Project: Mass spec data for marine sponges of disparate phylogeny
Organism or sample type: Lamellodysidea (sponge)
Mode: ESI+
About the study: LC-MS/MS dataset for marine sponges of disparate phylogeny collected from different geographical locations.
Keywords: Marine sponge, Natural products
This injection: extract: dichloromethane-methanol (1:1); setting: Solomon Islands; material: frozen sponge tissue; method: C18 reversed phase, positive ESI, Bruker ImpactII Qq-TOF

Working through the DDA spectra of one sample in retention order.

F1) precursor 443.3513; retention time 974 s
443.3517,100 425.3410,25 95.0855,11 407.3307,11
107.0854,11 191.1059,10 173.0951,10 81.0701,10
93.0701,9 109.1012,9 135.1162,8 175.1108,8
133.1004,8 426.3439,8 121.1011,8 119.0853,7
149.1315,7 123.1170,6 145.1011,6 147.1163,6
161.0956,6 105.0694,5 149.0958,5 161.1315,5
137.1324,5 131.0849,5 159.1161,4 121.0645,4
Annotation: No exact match. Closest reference: Ergosterol peroxide, CC(C)C(C)C=CC(C)C1CCC2C1(C)CCC1C23C=CC2(CC(O)CCC12C)OO3 ([M+H]+ 429.3363), shifted by +14.0157 (+CH2). (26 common, 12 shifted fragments) Ion C29H47O3+, neutral C29H46O3. Likely change: one more CH2 (methylated form or homolog). The formula is firmer than the structure.
Annotated peaks: 81.0701 C6H9+; 93.0701 C7H9+; 95.0855 C7H11+; 105.0694 C8H9+; 107.0854 C8H11+; 109.1012 C8H13+; 119.0853 C9H11+; 121.0645 C8H9O+; 121.1011 C9H13+; 123.1170 C9H15+; 131.0849 C10H11+; 133.1004 C10H13+; 135.1162 C10H15+; 137.1324 C10H17+; 145.1011 C11H13+; 147.1163 C11H15+; 149.0958 C10H13O+; 149.1315 C11H17+; 159.1161 C12H15+; 161.0956 C11H13O+; 161.1315 C12H17+; 173.0951 C12H13O+; 175.1108 C12H15O+; 191.1059 C12H15O2+; 407.3307 C29H43O+ (loss of 2 H2O); 425.3410 C29H45O2+ (loss of H2O); 443.3517 C29H47O3+ (precursor)

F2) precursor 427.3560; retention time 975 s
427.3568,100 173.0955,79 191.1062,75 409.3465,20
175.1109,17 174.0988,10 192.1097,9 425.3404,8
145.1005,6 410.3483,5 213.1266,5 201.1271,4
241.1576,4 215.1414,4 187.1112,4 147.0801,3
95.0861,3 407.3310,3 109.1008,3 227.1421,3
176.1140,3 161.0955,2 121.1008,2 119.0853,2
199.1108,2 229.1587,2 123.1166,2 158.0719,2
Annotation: Ion C29H47O2+, likely [M+H]+ of C29H46O2; structure open. Likely class: Steroids and steroid derivatives. Confidence 0.96.
Ranked candidates for C29H46O2 [M+H]+: CCC(CCC(C)C1CCC2C3=C(CCC21C)C1(C)CCC(O)CC1=CC3=O)C(C)C, p=0.31; not listed, p=0.69
Annotated peaks: 145.1005 C11H13+; 147.0801 C10H11O+; 173.0955 C12H13O+; 175.1109 C12H15O+; 187.1112 C13H15O+; 191.1062 C12H15O2+; 201.1271 C14H17O+; 213.1266 C15H17O+; 241.1576 C17H21O+ (loss of C12H26O); 409.3465 C29H45O+ (loss of H2O); 427.3568 C29H47O2+ (precursor)

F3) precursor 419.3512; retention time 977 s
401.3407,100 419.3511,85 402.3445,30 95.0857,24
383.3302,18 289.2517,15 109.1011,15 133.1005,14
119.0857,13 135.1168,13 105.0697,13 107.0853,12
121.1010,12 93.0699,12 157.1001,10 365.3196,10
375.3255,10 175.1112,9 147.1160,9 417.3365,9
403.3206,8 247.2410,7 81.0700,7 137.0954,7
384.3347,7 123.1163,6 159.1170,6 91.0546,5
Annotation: Ion C27H47O3+, likely [M+H]+ of C27H46O3; structure open. Likely class: Steroids and steroid derivatives. Confidence 0.89.
Annotated peaks: 81.0700 C6H9+; 91.0546 C7H7+; 93.0699 C7H9+; 95.0857 C7H11+; 105.0697 C8H9+; 107.0853 C8H11+; 109.1011 C8H13+; 119.0857 C9H11+; 121.1010 C9H13+; 123.1163 C9H15+; 133.1005 C10H13+; 135.1168 C10H15+; 137.0954 C9H13O+; 147.1160 C11H15+; 157.1001 C12H13+; 159.1170 C12H15+; 175.1112 C12H15O+; 247.2410 C18H31+ (loss of C9H16O3); 289.2517 C20H33O+ (loss of C7H14O2); 365.3196 C27H41+ (loss of 3 H2O); 375.3255 C25H43O2+ (loss of C2H4O); 383.3302 C27H43O+ (loss of 2 H2O); 401.3407 C27H45O2+ (loss of H2O); 403.3206 C26H43O3+ (loss of CH4); 419.3511 C27H47O3+ (precursor)

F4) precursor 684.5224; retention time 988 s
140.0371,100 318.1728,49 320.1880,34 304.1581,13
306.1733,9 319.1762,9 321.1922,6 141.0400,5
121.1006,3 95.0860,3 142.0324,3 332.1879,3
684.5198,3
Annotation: No annotation.

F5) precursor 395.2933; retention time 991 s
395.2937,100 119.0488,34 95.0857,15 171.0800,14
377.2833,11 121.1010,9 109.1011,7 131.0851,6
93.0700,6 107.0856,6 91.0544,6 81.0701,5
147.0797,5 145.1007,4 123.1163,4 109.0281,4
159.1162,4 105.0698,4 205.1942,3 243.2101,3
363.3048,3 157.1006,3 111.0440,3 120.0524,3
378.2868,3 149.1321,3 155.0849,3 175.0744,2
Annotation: Level 4: C27H39O2+.
Annotated peaks: 81.0701 C6H9+; 91.0544 C7H7+; 93.0700 C7H9+; 95.0857 C7H11+; 105.0698 C8H9+; 107.0856 C8H11+; 109.0281 C6H5O2+; 109.1011 C8H13+; 111.0440 C6H7O2+; 119.0488 C8H7O+; 121.1010 C9H13+; 123.1163 C9H15+; 131.0851 C10H11+; 145.1007 C11H13+; 147.0797 C10H11O+; 149.1321 C11H17+; 155.0849 C12H11+; 157.1006 C12H13+; 159.1162 C12H15+; 171.0800 C12H11O+; 175.0744 C11H11O2+; 205.1942 C15H25+ (loss of C12H14O2); 243.2101 C18H27+ (loss of C9H12O2); 377.2833 C27H37O+ (loss of H2O); 395.2937 C27H39O2+ (precursor)

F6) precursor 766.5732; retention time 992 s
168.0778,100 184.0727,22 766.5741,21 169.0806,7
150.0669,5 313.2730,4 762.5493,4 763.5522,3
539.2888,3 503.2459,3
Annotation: Composition C44H81NO7P+; not identified further. Confidence 0.99.
Annotated peaks: 168.0778 C5H15NO3P+; 184.0727 C5H15NO4P+; 313.2730 C19H37O3+; 766.5741 C44H81NO7P+ (precursor)

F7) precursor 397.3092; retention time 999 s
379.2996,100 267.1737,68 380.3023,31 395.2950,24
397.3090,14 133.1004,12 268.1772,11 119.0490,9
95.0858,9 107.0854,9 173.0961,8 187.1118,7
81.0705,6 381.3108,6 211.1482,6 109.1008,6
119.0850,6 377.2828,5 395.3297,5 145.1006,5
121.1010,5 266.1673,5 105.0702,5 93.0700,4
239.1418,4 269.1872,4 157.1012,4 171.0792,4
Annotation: Composition C27H41O2+; not identified further. Likely class: Steroids and steroid derivatives. Confidence 0.98.
Annotated peaks: 81.0705 C6H9+; 93.0700 C7H9+; 95.0858 C7H11+; 105.0702 C8H9+; 107.0854 C8H11+; 109.1008 C8H13+; 119.0490 C8H7O+; 119.0850 C9H11+; 121.1010 C9H13+; 133.1004 C10H13+; 145.1006 C11H13+; 173.0961 C12H13O+; 187.1118 C13H15O+; 211.1482 C16H19+ (loss of C11H22O2); 239.1418 C17H19O+ (loss of C10H22O); 267.1737 C19H23O+ (loss of C8H18O); 379.2996 C27H39O+ (loss of H2O); 397.3090 C27H41O2+ (precursor)

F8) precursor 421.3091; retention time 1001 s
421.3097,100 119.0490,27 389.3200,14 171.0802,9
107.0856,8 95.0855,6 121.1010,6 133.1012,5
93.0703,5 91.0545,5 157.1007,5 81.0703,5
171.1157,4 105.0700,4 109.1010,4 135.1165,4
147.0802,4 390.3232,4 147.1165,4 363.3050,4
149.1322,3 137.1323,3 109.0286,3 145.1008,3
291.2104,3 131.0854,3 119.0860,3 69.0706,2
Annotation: Composition C29H41O2+; not identified further. Confidence 0.96.
Annotated peaks: 69.0706 C5H9+; 81.0703 C6H9+; 91.0545 C7H7+; 93.0703 C7H9+; 95.0855 C7H11+; 105.0700 C8H9+; 107.0856 C8H11+; 109.0286 C6H5O2+; 109.1010 C8H13+; 119.0490 C8H7O+; 119.0860 C9H11+; 121.1010 C9H13+; 131.0854 C10H11+; 133.1012 C10H13+; 135.1165 C10H15+; 137.1323 C10H17+; 145.1008 C11H13+; 147.0802 C10H11O+; 147.1165 C11H15+; 149.1322 C11H17+; 157.1007 C12H13+; 171.0802 C12H11O+; 171.1157 C13H15+; 291.2104 C22H27+ (loss of C7H14O2); 363.3050 C27H39+ (loss of C2H2O2); 421.3097 C29H41O2+ (precursor)

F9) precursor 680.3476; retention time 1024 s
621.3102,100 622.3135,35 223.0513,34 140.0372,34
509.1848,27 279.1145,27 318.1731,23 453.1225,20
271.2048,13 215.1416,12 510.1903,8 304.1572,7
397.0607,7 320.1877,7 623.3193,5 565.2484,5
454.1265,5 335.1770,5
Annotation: C37H43FN9O3+ fits the precursor and fragments; [M+H]+ of C37H42FN9O3. Structure not assigned.
Annotated peaks: 279.1145 C14H16FN2O3+; 318.1731 C16H21FN5O+; 453.1225 C23H14FN8O2+; 509.1848 C27H22FN8O2+ (loss of C10H21NO); 621.3102 C35H38FN8O2+ (loss of C2H5NO)

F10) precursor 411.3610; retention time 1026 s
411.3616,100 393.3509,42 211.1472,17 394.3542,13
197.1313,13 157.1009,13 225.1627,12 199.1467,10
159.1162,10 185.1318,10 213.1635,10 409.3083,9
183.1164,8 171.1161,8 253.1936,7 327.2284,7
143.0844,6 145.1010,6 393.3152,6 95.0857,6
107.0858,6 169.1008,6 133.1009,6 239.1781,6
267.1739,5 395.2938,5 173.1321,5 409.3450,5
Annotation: Composition C29H47O+; not identified further. Confidence 0.99.
Annotated peaks: 95.0857 C7H11+; 107.0858 C8H11+; 133.1009 C10H13+; 145.1010 C11H13+; 157.1009 C12H13+; 159.1162 C12H15+; 169.1008 C13H13+; 171.1161 C13H15+; 173.1321 C13H17+; 183.1164 C14H15+; 185.1318 C14H17+; 197.1313 C15H17+; 211.1472 C16H19+; 213.1635 C16H21+ (loss of C13H26O); 225.1627 C17H21+ (loss of C12H26O); 239.1781 C18H23+ (loss of C11H24O); 253.1936 C19H25+ (loss of C10H22O); 393.3509 C29H45+ (loss of H2O); 411.3616 C29H47O+ (precursor)

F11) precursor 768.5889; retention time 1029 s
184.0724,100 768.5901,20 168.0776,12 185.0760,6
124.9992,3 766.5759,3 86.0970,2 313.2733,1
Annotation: Lipid: PC O-36:4 (C44H82NO7P, [M+H]+).
Annotated peaks: 168.0776 C5H15NO3P+; 184.0724 C5H15NO4P+; 768.5901 C44H83NO7P+ (precursor)

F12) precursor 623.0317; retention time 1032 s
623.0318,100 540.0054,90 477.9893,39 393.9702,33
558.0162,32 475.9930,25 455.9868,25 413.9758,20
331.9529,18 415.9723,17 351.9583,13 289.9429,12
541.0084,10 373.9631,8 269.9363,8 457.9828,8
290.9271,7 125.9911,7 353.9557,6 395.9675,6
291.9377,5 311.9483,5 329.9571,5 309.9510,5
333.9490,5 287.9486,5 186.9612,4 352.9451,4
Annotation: Unassigned.

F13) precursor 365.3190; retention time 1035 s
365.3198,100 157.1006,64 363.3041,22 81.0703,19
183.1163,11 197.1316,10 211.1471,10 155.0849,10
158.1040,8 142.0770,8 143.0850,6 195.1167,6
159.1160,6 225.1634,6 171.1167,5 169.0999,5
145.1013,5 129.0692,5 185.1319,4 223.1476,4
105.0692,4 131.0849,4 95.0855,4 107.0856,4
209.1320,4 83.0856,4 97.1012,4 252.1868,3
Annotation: Composition C27H41+; not identified further. Confidence 0.93.
Annotated peaks: 81.0703 C6H9+; 83.0856 C6H11+; 95.0855 C7H11+; 97.1012 C7H13+; 105.0692 C8H9+; 107.0856 C8H11+; 129.0692 C10H9+; 131.0849 C10H11+; 142.0770 C11H10+•; 143.0850 C11H11+; 145.1013 C11H13+; 155.0849 C12H11+; 157.1006 C12H13+; 159.1160 C12H15+; 171.1167 C13H15+ (loss of C14H26); 183.1163 C14H15+ (loss of C13H26); 185.1319 C14H17+ (loss of C13H24); 195.1167 C15H15+ (loss of C12H26); 197.1316 C15H17+ (loss of C12H24); 209.1320 C16H17+ (loss of C11H24); 211.1471 C16H19+ (loss of C11H22); 223.1476 C17H19+ (loss of C10H22); 225.1634 C17H21+ (loss of C10H20); 365.3198 C27H41+ (precursor)

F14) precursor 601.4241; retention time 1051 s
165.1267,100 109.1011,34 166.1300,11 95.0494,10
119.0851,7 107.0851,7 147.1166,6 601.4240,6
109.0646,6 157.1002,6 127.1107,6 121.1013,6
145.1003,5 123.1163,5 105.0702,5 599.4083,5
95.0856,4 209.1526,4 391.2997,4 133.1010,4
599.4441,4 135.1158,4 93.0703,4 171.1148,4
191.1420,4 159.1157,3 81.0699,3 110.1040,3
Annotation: Composition C40H57O4+; not identified further. Confidence 1.00.
Annotated peaks: 95.0494 C6H7O+; 95.0856 C7H11+; 105.0702 C8H9+; 107.0851 C8H11+; 109.0646 C7H9O+; 109.1011 C8H13+; 119.0851 C9H11+; 121.1013 C9H13+; 123.1163 C9H15+; 127.1107 C8H15O+; 133.1010 C10H13+; 145.1003 C11H13+; 147.1166 C11H15+; 157.1002 C12H13+; 165.1267 C11H17O+; 209.1526 C13H21O2+; 391.2997 C28H39O+; 601.4240 C40H57O4+ (precursor)

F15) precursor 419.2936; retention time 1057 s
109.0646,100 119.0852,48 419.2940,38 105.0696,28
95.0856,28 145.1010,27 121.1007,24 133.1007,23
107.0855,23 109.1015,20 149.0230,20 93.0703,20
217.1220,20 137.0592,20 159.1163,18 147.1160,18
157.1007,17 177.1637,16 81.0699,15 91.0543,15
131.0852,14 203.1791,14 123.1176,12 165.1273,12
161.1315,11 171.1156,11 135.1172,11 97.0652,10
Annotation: Composition C29H39O2+; not identified further. Confidence 0.96.
Annotated peaks: 81.0699 C6H9+; 91.0543 C7H7+; 93.0703 C7H9+; 95.0856 C7H11+; 97.0652 C6H9O+; 105.0696 C8H9+; 107.0855 C8H11+; 109.0646 C7H9O+; 109.1015 C8H13+; 119.0852 C9H11+; 121.1007 C9H13+; 123.1176 C9H15+; 131.0852 C10H11+; 133.1007 C10H13+; 135.1172 C10H15+; 137.0592 C8H9O2+; 145.1010 C11H13+; 147.1160 C11H15+; 157.1007 C12H13+; 159.1163 C12H15+; 161.1315 C12H17+; 165.1273 C11H17O+; 177.1637 C13H21+; 203.1791 C15H23+; 217.1220 C14H17O2+; 419.2940 C29H39O2+ (precursor)

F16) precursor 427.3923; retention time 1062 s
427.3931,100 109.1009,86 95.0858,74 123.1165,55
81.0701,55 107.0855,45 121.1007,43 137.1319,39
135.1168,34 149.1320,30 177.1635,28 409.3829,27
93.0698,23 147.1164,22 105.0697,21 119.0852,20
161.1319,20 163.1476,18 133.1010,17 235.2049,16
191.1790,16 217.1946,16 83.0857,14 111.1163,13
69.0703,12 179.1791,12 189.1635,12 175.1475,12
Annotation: Ion C30H51O+, likely [M+H]+ of C30H50O; structure open. Confidence 0.94.
Ranked candidates for C30H50O [M+H]+: Friedelin, CC1C(=O)CCC2C1(C)CCC1C2(C)CCC2(C)C3CC(C)(C)CCC3(C)CCC12C, p=0.48; Germanicol, CC1(C)C=C2C3CCC4C5(C)CCC(O)C(C)(C)C5CCC4(C)C3(C)CCC2(C)CC1, p=0.08; CC1C(=O)CCC2C1(C)CCC1(C)C3(C)CCC4(C)CCC(C)(C)CC4C3CCC21C, p=0.05; CC1CC(C)(C)CC2C1CCC1(C)C3CCC4(C)C(C)C(=O)CCC4C3(C)CCC21C, p=0.03; not listed, p=0.36
Annotated peaks: 69.0703 C5H9+; 81.0701 C6H9+; 83.0857 C6H11+; 93.0698 C7H9+; 95.0858 C7H11+; 105.0697 C8H9+; 107.0855 C8H11+; 109.1009 C8H13+; 111.1163 C8H15+; 119.0852 C9H11+; 121.1007 C9H13+; 123.1165 C9H15+; 133.1010 C10H13+; 135.1168 C10H15+; 137.1319 C10H17+; 147.1164 C11H15+; 149.1320 C11H17+; 161.1319 C12H17+; 163.1476 C12H19+; 175.1475 C13H19+; 177.1635 C13H21+; 179.1791 C13H23+; 189.1635 C14H21+; 191.1790 C14H23+; 217.1946 C16H25+; 235.2049 C16H27O+ (loss of C14H24); 409.3829 C30H49+ (loss of H2O); 427.3931 C30H51O+ (precursor)

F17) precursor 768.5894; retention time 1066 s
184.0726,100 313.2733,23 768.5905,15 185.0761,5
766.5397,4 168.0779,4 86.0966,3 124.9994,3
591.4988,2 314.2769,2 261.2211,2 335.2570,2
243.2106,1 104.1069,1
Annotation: ether phosphatidylcholine; PC O-36:4; C44H82NO7P; [M+H]+.
Annotated peaks: 184.0726 C5H15NO4P+; 313.2733 C19H37O3+; 768.5905 C44H83NO7P+ (precursor)

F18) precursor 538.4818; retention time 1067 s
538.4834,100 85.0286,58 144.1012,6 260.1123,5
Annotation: Composition C33H64NO4+; not identified further. Confidence 0.94.
Annotated peaks: 85.0286 C4H5O2+; 144.1012 C7H14NO2+; 538.4834 C33H64NO4+ (precursor)

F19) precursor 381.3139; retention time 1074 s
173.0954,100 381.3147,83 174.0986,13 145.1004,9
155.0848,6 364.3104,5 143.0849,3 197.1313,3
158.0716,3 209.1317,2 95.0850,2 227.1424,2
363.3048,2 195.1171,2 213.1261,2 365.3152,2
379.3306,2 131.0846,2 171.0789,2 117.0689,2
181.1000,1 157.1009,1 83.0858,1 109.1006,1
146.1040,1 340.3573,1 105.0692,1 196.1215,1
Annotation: Ion formula probably C27H41O+. Confidence 0.60.
Annotated peaks: 145.1004 C11H13+; 155.0848 C12H11+; 173.0954 C12H13O+; 381.3147 C27H41O+ (precursor)

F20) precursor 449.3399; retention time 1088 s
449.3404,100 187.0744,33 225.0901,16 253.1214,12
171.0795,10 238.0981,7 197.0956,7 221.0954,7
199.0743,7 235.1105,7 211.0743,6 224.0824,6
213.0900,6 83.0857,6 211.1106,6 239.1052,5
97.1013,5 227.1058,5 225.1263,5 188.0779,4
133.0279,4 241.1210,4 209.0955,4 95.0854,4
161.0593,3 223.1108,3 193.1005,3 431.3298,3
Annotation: Ion formula probably C31H45O2+. Likely class: Prenol lipids. Confidence 0.88.
Annotated peaks: 83.0857 C6H11+; 95.0854 C7H11+; 97.1013 C7H13+; 133.0279 C8H5O2+; 161.0593 C10H9O2+; 171.0795 C12H11O+; 187.0744 C12H11O2+; 193.1005 C15H13+; 197.0956 C14H13O+; 199.0743 C13H11O2+; 209.0955 C15H13O+; 211.0743 C14H11O2+; 211.1106 C15H15O+; 213.0900 C14H13O2+; 221.0954 C16H13O+; 223.1108 C16H15O+; 224.0824 C15H12O2+•; 225.0901 C15H13O2+; 225.1263 C16H17O+; 227.1058 C15H15O2+; 235.1105 C17H15O+; 238.0981 C16H14O2+•; 239.1052 C16H15O2+; 241.1210 C16H17O2+; 253.1214 C17H17O2+ (loss of C14H28); 431.3298 C31H43O+ (loss of H2O); 449.3404 C31H45O2+ (precursor)

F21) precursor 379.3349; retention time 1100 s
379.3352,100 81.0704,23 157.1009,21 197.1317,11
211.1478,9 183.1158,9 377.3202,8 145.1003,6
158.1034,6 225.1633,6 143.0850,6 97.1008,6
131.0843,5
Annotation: Composition C28H43+; not identified further. Confidence 0.97.
Ranked candidates: Cc1c2c(cc3c1CCC1(C)C3CCC1C(C)CCC(C)C(C)C)CCC=C2 as [M+H]+, p=0.07; C=C1C(=CC=C2CCCC3(C)C2CCC3C(C)CCC(C)C(C)C)CC(O)CC1O as [M+H-2H2O]+, p=0.05; Cc1c2c(cc3c1CCC1(C)C3CCC1C(C)CCC(C)C(C)C)CC(O)CC2 as [M+H-H2O]+, p=0.04; not listed, p=0.84
Annotated peaks: 81.0704 C6H9+; 97.1008 C7H13+; 143.0850 C11H11+; 145.1003 C11H13+; 157.1009 C12H13+; 183.1158 C14H15+ (loss of C14H28); 197.1317 C15H17+ (loss of C13H26); 211.1478 C16H19+ (loss of C12H24); 225.1633 C17H21+ (loss of C11H22); 379.3352 C28H43+ (precursor)

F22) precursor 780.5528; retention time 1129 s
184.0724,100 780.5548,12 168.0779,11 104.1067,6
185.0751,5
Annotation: Ion C44H79NO8P+, likely [M+H]+ of C44H78NO8P; structure open. Confidence 0.95.
Annotated peaks: 104.1067 C5H14NO+; 168.0779 C5H15NO3P+; 184.0724 C5H15NO4P+; 780.5548 C44H79NO8P+ (precursor)
